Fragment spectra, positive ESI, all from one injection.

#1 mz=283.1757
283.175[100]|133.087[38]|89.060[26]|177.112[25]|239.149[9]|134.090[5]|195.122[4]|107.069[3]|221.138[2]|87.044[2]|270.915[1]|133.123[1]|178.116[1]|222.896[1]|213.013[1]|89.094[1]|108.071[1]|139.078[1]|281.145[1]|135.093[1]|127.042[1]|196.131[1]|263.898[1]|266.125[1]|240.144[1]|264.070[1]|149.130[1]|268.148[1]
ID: Tentative: Hexaethylene glycol (C12H26O7, [M+H]+), OCCOCCOCCOCCOCCOCCO, or a close isomer. tR 124 s.
Peaks:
  m/z 87.044 C4H7O2+
  m/z 89.060 C4H9O2+
  m/z 133.087 C6H13O3+
  m/z 177.112 C8H17O4+
  m/z 195.122 C8H19O5+
  m/z 239.149 C10H23O6+
  m/z 283.175 precursor

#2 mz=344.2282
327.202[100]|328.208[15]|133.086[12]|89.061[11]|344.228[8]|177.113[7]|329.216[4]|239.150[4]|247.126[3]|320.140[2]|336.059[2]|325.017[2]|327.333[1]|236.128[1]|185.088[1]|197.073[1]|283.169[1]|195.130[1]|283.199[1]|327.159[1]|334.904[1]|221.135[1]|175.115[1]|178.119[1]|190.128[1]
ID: Best structure, with high confidence: heptaethylene glycol, OCCOCCOCCOCCOCCOCCOCCO (C14H30O8, [M+NH4]+). Class: Organooxygen compounds. tR 140 s.
Candidates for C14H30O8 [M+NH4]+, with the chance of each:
  heptaethylene glycol, OCCOCCOCCOCCOCCOCCOCCO, p=0.96
  something else, p=0.04
Peaks:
  m/z 89.061 C4H9O2+ (piece *CCOCCO)
  m/z 133.086 C6H13O3+ (piece *CCOCCOCCO)
  m/z 177.113 C8H17O4+ (piece *CCOCCOCCOCCO)
  m/z 239.150 C10H23O6+ (piece *OCCOCCOCCOCCOCCO)
  m/z 327.202 C14H31O8+
  m/z 344.228 precursor

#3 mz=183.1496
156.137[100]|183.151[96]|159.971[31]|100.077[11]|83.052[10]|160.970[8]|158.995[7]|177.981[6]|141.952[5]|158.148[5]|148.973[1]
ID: C10H19N2O+; most likely C10H18N2O as [M+H]+. No structure assigned. tR 195 s.
Peaks:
  m/z 100.077 C5H10NO+
  m/z 156.137 C9H18NO+
  m/z 183.151 precursor

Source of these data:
Source: Homo sapiens
MS platform: maXis
Sample metadata: material: facial skin swab; method: C18 reverse phase, ESI positive, maXis; extract: ethanol-water 1:1; clinical group: healthy
Dataset: Shiseido skin samples
